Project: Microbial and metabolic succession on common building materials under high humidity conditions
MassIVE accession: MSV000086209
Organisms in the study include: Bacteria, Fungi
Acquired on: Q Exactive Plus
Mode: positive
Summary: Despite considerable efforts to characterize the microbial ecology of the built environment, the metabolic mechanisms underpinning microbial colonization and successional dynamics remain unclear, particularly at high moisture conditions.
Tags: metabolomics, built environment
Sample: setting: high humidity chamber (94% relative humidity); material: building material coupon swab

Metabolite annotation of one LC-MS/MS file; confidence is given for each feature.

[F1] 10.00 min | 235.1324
strong (>30%): 149.0592 [C9H9O2+ (C5H10O lost)]
medium (5-30%): 101.0600 [C5H9O2+ (C9H10O lost)] 107.0856 [C8H11+ (C6H8O3 lost)] 155.0703 [C8H11O3+ (C6H8 lost)] 159.0652 173.0804 217.1066
weak (<5%): 90.0217 150.0627 179.1065 217.1946 229.9352
Assignment: The ion is C14H19O3+.

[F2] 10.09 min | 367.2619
strong (>30%): 99.0807 [C6H11O+] 367.2616 [C25H35O2+ (precursor)]
medium (5-30%): 97.0648 [C6H9O+] 109.1011 [C8H13+] 173.0955 [C12H13O+ (C13H22O lost)] 181.1008 [C14H13+ (C11H22O2 lost)] 183.1165 [C14H15+ (C11H20O2 lost)] 185.1323 [C14H17+ (C11H18O2 lost)] 195.1159 [C15H15+ (C10H20O2 lost)] 197.1325 [C15H17+ (C10H18O2 lost)] 209.1325 [C16H17+ (C9H18O2 lost)] 213.1264 [C15H17O+ (C10H18O lost)] 223.1480 [C17H19+ (C8H16O2 lost)] 227.1426 [C16H19O+ (C9H16O lost)] 235.1474 [C18H19+ (C7H16O2 lost)] 239.1787 [C18H23+ (C7H12O2 lost)] 241.1578 [C17H21O+ (C8H14O lost)] 249.1624 251.1795 [C19H23+ (C6H12O2 lost)] 253.1579 [C18H21O+ (C7H14O lost)] 265.1581 [C19H21O+ (C6H14O lost)] 266.1641 267.1734 [C19H23O+ (C6H12O lost)] 291.2098 [C22H27+ (C3H8O2 lost)] 293.1896 [C21H25O+ (C4H10O lost)] 307.2023 309.2199 [C22H29O+ (C3H6O lost)] 349.2506
Assignment: Ion formula probably C25H35O2+.

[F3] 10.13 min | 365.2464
strong (>30%): 99.0807 [C6H11O+] 307.2045 [C22H27O+ (C3H6O lost)] 365.2460 [C25H33O2+ (precursor)]
medium (5-30%): 97.0650 [C6H9O+] 107.0857 [C8H11+] 173.0956 [C12H13O+ (C13H20O lost)] 195.1163 [C15H15+ (C10H18O2 lost)] 197.1326 [C15H17+ (C10H16O2 lost)] 199.1482 [C15H19+ (C10H14O2 lost)] 209.1320 [C16H17+ (C9H16O2 lost)] 213.1259 223.1474 [C17H19+ (C8H14O2 lost)] 225.1271 [C16H17O+ (C9H16O lost)] 239.1433 [C17H19O+ (C8H14O lost)] 241.1578 [C17H21O+ (C8H12O lost)] 249.1630 [C19H21+ (C6H12O2 lost)] 253.1587 [C18H21O+ (C7H12O lost)] 263.1787 [C20H23+ (C5H10O2 lost)] 266.1659 [C19H22O+•] 267.1734 [C19H23O+ (C6H10O lost)] 289.1940 [C22H25+ (C3H8O2 lost)] 308.2079 347.2345
weak (<5%): 95.0857 [C7H11+] 235.1477 [C18H19+ (C7H14O2 lost)] 237.1626 [C18H21+ (C7H12O2 lost)] 290.1976 294.1965
Assignment: Ion formula probably C25H33O2+.

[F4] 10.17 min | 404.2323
strong (>30%): 69.0705 [C5H9+] 195.0911 [C13H11N2+] 236.1302 [C16H16N2+•] 240.1138 [C14H14N3O+ (C11H16O lost)] 263.1540 [C18H19N2+ (C7H11NO2 lost)] 268.1077 [C15H14N3O2+ (C10H16 lost)] 307.1674 [C19H21N3O+•] 335.1595 336.1679 404.2322 [C25H30N3O2+ (precursor)]
medium (5-30%): 58.0732 59.0610 [C2H7N2+] 77.0696 104.1449 212.1187 [C13H14N3+ (C12H16O2 lost)] 223.0869 [C14H11N2O+ (C11H19NO lost)] 269.1108 280.1073 [C16H14N3O2+ (C9H16 lost)] 292.1431 [C18H18N3O+ (C7H12O lost)] 305.1988 308.1717 319.1261 333.1981 334.1522 348.1713 [C21H22N3O2+ (C4H8 lost)] 361.1885
Assignment: Ion C25H30N3O2+, likely [M+H]+ of C25H29N3O2; structure open.

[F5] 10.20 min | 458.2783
strong (>30%): 266.0919 [C15H12N3O2+ (C14H24 lost)] 334.1534 [C20H20N3O2+ (C9H16 lost)]
medium (5-30%): 69.0705 [C5H9+] 237.1380 [C16H17N2+] 254.0919 [C14H12N3O2+] 264.1741 [C19H22N+ (C10H14N2O2 lost)] 267.0950 278.0923 [C16H12N3O2+ (C13H24 lost)] 306.1226 [C18H16N3O2+ (C11H20 lost)] 306.1588 [C19H20N3O+ (C10H16O lost)] 318.1224 [C19H16N3O2+ (C10H20 lost)] 320.1379 [C19H18N3O2+ (C10H18 lost)] 321.1457 [C19H19N3O2+•] 322.1535 [C19H20N3O2+ (C10H16 lost)] 333.1456 [C20H19N3O2+•] 335.1569 346.1537 [C21H20N3O2+ (C8H16 lost)] 389.2093 [C24H27N3O2+•] 390.2148 402.2169 [C25H28N3O2+ (C4H8 lost)]
weak (<5%): 265.0841 292.1083 318.1592 319.1299 323.1563 332.1373 374.1821 374.2253
Assignment: Ion C29H36N3O2+, likely [M+H]+ of C29H35N3O2; structure open. Class: Indoles and derivatives.
Candidates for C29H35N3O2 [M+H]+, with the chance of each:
C=CC(C)(C)c1[nH]c2c(CC=C(C)C)cc(CC=C(C)C)cc2c1C=c1nc(O)c(=C)[nH]c1=O, p=0.09
C=CC(C)(C)c1[nH]c2ccc(CC=C(C)C)c(CC=C(C)C)c2c1C=c1nc(O)c(=C)[nH]c1=O, p=0.03
something else, p=0.88

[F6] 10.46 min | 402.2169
strong (>30%): 129.0181 208.1114 [C15H14N+ (C10H14N2O2 lost)] 318.1227 [C19H16N3O2+ (C6H12 lost)] 333.1458 [C20H19N3O2+•] 334.1507 346.1540 [C21H20N3O2+ (C4H8 lost)] 374.2212 [C24H28N3O+ (CO lost)]
medium (5-30%): 69.0704 [C5H9+] 111.0554 [C5H7N2O+] 139.0026 139.0504 [C6H7N2O2+] 157.0133 185.0810 209.1155 221.1197 232.1123 [C17H14N+ (C8H14N2O2 lost)] 237.1385 [C16H17N2+ (C9H11NO2 lost)] 249.1378 [C17H17N2+ (C8H11NO2 lost)] 266.0918 [C15H12N3O2+ (C10H16 lost)] 276.1748 [C20H22N+ (C5H6N2O2 lost)] 278.0916 [C16H12N3O2+ (C9H16 lost)] 305.1524 305.2006 [C21H25N2+ (C4H3NO2 lost)] 306.1601 [C19H20N3O+ (C6H8O lost)] 318.1599 [C20H20N3O+ (C5H8O lost)] 347.1585 375.2250 402.2166 [C25H28N3O2+ (precursor)]
Assignment: Ion C25H28N3O2+, likely [M+H]+ of C25H27N3O2; structure open.

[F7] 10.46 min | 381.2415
strong (>30%): 195.1166 [C15H15+ (C10H18O3 lost)] 213.1272 [C15H17O+ (C10H16O2 lost)] 263.1789 [C20H23+ (C5H10O3 lost)] 321.2199 [C23H29O+ (C2H4O2 lost)] 381.2405 [C25H33O3+ (precursor)]
medium (5-30%): 89.0601 93.0700 [C7H9+] 95.0858 [C7H11+] 107.0861 [C8H11+] 109.1011 [C8H13+] 171.1172 [C13H15+] 185.1326 [C14H17+ (C11H16O3 lost)] 197.1324 [C15H17+ (C10H16O3 lost)] 199.1485 [C15H19+ (C10H14O3 lost)] 211.1484 [C16H19+ (C9H14O3 lost)] 221.1331 [C17H17+ (C8H16O3 lost)] 223.1485 [C17H19+ (C8H14O3 lost)] 227.1435 [C16H19O+ (C9H14O2 lost)] 235.1476 [C18H19+ (C7H14O3 lost)] 239.1433 [C17H19O+ (C8H14O2 lost)] 247.1483 [C19H19+ (C6H14O3 lost)] 264.1824 265.1579 [C19H21O+ (C6H12O2 lost)] 266.1660 [C19H22O+•] 277.1948 [C21H25+ (C4H8O3 lost)] 303.2098 [C23H27+ (C2H6O3 lost)] 306.1981 [C22H26O+•] 322.2243
Assignment: The ion is C25H33O3+.

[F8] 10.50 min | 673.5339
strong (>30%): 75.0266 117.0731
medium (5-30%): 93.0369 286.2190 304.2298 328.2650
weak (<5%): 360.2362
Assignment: No confident match or formula.

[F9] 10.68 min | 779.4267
strong (>30%): 254.0917 [C14H12N3O2+] 266.0913 322.1532 [C17H18N6O+•] 334.1533 [C18H18N6O+•]
medium (5-30%): 69.0703 [C5H9+] 253.0841 [C12H9N6O+] 321.1464 [C17H17N6O+]
weak (<5%): 205.0966 308.1406 321.2395 [C16H29N6O+] 323.1580 335.1563 390.2156
Assignment: The ion is C48H55N6O4+. Class: Indoles and derivatives.
Candidates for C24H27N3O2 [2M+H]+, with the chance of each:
C=CC(C)(C)c1[nH]c2cc(CC=C(C)C)ccc2c1C=c1nc(O)c(=C)nc1O, p=0.21
C=CC(C)(C)c1[nH]c2ccc(CC=C(C)C)cc2c1C=c1nc(O)c(=C)[nH]c1=O, p=0.07
C=CC(C)(C)c1[nH]c2c(CC=C(C)C)cccc2c1C=c1nc(O)c(=C)[nH]c1=O, p=0.06
something else, p=0.66

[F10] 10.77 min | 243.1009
strong (>30%): 175.0390 [C10H7O3+ (C5H8 lost)] 188.0463 [C11H8O3+•] 197.0958 [C14H13O+ (CH2O2 lost)] 201.0543 [C12H9O3+ (C3H6 lost)] 225.0908 [C15H13O2+ (H2O lost)] 243.1011 [C15H15O3+ (precursor)]
medium (5-30%): 55.0549 [C4H7+ (C11H8O3 lost)] 67.0547 [C5H7+ (C10H8O3 lost)] 69.0340 [C4H5O+ (C11H10O2 lost)] 121.0288 [C7H5O2+ (C8H10O lost)] 157.0647 [C11H9O+ (C4H6O2 lost)] 161.0598 [C10H9O2+ (C5H6O lost)] 163.0386 [C9H7O3+ (C6H8 lost)] 169.1013 [C13H13+ (C2H2O3 lost)] 173.0600 [C11H9O2+ (C4H6O lost)] 179.0854 [C14H11+ (CH2O2 + H2O lost)] 182.0721 [C13H10O+•] 187.0752 [C12H11O2+ (C3H4O lost)] 189.0545 [C11H9O3+ (C4H6 lost)] 200.0825 201.0914 [C13H13O2+ (C2H2O lost)] 215.1070 [C14H15O2+ (CO lost)]
weak (<5%): 113.9335 145.0644 [C10H9O+ (C5H6O2 lost)] 154.0782 167.0351 183.8667 199.0751 [C13H11O2+ (C2H4O lost)]
Assignment: The ion is C15H15O3+.

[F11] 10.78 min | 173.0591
strong (>30%): 173.0598 [C11H9O2+ (precursor)]
medium (5-30%): 100.1124 105.0336 [C7H5O+ (C4H4O lost)] 117.0697 [C9H9+ (C2O2 lost)] 128.1438 145.0645 [C10H9O+ (CO lost)]
weak (<5%): 67.0548 113.9345
Assignment: The ion is C11H9O2+. May be an in-source fragment.

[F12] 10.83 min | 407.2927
strong (>30%): 275.1788 [C21H23+ (C7H16O2 lost)] 407.2938 [C28H39O2+ (precursor)]
medium (5-30%): 59.0499 [C3H7O+] 81.0704 [C6H9+] 95.0858 [C7H11+] 107.0857 [C8H11+] 123.1168 [C9H15+] 175.1478 [C13H19+] 183.1163 [C14H15+] 185.1316 [C14H17+] 209.1318 [C16H17+ (C12H22O2 lost)] 213.1268 [C15H17O+ (C13H22O lost)] 221.1317 [C17H17+ (C11H22O2 lost)] 223.1473 [C17H19+ (C11H20O2 lost)] 227.1426 [C16H19O+ (C12H20O lost)] 235.1472 [C18H19+ (C10H20O2 lost)] 239.1425 [C17H19O+ (C11H20O lost)] 241.1583 [C17H21O+ (C11H18O lost)] 249.1632 [C19H21+ (C9H18O2 lost)] 265.1581 [C19H21O+ (C9H18O lost)] 266.1656 [C19H22O+•] 267.1736 [C19H23O+ (C9H16O lost)] 292.1819 [C21H24O+•] 293.1887 [C21H25O+ (C7H14O lost)] 305.1891 [C22H25O+ (C6H14O lost)] 319.2043 [C23H27O+ (C5H12O lost)] 349.2513 [C25H33O+ (C3H6O lost)] 389.2834 [C28H37O+ (H2O lost)]
Assignment: The ion is C28H39O2+. Class: Steroids and steroid derivatives.

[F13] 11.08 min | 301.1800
strong (>30%): 245.1167 [C15H17O3+ (C4H8 lost)]
medium (5-30%): 161.0593 [C10H9O2+ (C9H16O lost)] 189.0544 [C11H9O3+ (C8H16 lost)] 217.1219 [C14H17O2+ (C5H8O lost)] 227.1062 [C15H15O2+ (C4H10O lost)] 246.1199
weak (<5%): 173.0598 [C11H9O2+ (C8H16O lost)] 175.0386 [C10H7O3+ (C9H18 lost)]
Assignment: Level 2: C19H24O3 | [M+H]+ | CCCC=CC=Cc1c(O)cc(C=CC(C)C)c(O)c1C=O

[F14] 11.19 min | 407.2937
strong (>30%): 268.1813 [C19H24O+•] 407.2935 [C28H39O2+ (precursor)]
medium (5-30%): 81.0701 [C6H9+] 87.0807 [C5H11O+] 95.0856 [C7H11+] 107.0855 [C8H11+] 121.1012 [C9H13+] 123.1167 [C9H15+] 183.1163 [C14H15+] 209.1317 [C16H17+ (C12H22O2 lost)] 213.1280 [C15H17O+ (C13H22O lost)] 227.1426 [C16H19O+ (C12H20O lost)] 235.1478 [C18H19+ (C10H20O2 lost)] 239.1421 [C17H19O+ (C11H20O lost)] 241.1580 [C17H21O+ (C11H18O lost)] 249.1632 [C19H21+ (C9H18O2 lost)] 253.1588 [C18H21O+ (C10H18O lost)] 265.1575 [C19H21O+ (C9H18O lost)] 266.1660 [C19H22O+•] 267.1739 [C19H23O+ (C9H16O lost)] 275.1791 [C21H23+ (C7H16O2 lost)] 293.1890 [C21H25O+ (C7H14O lost)] 305.1895 [C22H25O+ (C6H14O lost)] 319.2047 [C23H27O+ (C5H12O lost)] 389.2830 [C28H37O+ (H2O lost)]
weak (<5%): 93.0702 [C7H9+] 185.1325 [C14H17+] 223.1476 [C17H19+ (C11H20O2 lost)]
Assignment: The ion is C28H39O2+. Class: Steroids and steroid derivatives.

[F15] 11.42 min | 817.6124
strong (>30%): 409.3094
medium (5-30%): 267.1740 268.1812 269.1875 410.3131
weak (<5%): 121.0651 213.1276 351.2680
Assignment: Unassigned.

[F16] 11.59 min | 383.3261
strong (>30%): 95.0857 [C7H11+] 156.1380 [C9H18NO+]
medium (5-30%): 55.0549 [C4H7+] 67.0548 [C5H7+] 69.0704 [C5H9+] 81.0706 [C6H9+] 83.0861 [C6H11+] 84.0448 [C4H6NO+] 97.1012 [C7H13+] 109.1017 [C8H13+] 166.8195 175.1476 [C13H19+]
weak (<5%): 91.0544 [C7H7+] 93.8833 161.1662
Assignment: Ion formula probably C22H43N2O3+. This ion alone may not settle the call.

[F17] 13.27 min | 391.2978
strong (>30%): 391.2986 [C28H39O+ (precursor)]
medium (5-30%): 81.0703 [C6H9+] 95.0858 [C7H11+] 107.0857 [C8H11+] 173.0958 [C12H13O+] 177.1634 [C13H21+] 183.1165 [C14H15+] 209.1320 [C16H17+ (C12H22O lost)] 211.1476 [C16H19+ (C12H20O lost)] 213.1268 [C15H17O+ (C13H22 lost)] 227.1424 [C16H19O+ (C12H20 lost)] 235.1475 [C18H19+ (C10H20O lost)] 241.1580 [C17H21O+ (C11H18 lost)] 249.1631 [C19H21+ (C9H18O lost)] 263.1787 [C20H23+ (C8H16O lost)] 266.1658 [C19H22O+•] 267.1728 275.1787 [C21H23+ (C7H16O lost)] 293.1894 [C21H25O+ (C7H14 lost)] 321.2199 [C23H29O+ (C5H10 lost)] 333.2563 [C25H33+ (C3H6O lost)]
weak (<5%): 97.0650 [C6H9O+] 171.1166 [C13H15+] 185.1323 [C14H17+] 195.1165 [C15H15+ (C13H24O lost)] 223.1478 [C17H19+ (C11H20O lost)] 225.1266 [C16H17O+ (C12H22 lost)] 237.1271 [C17H17O+ (C11H22 lost)]
Assignment: Ion formula probably C28H39O+.
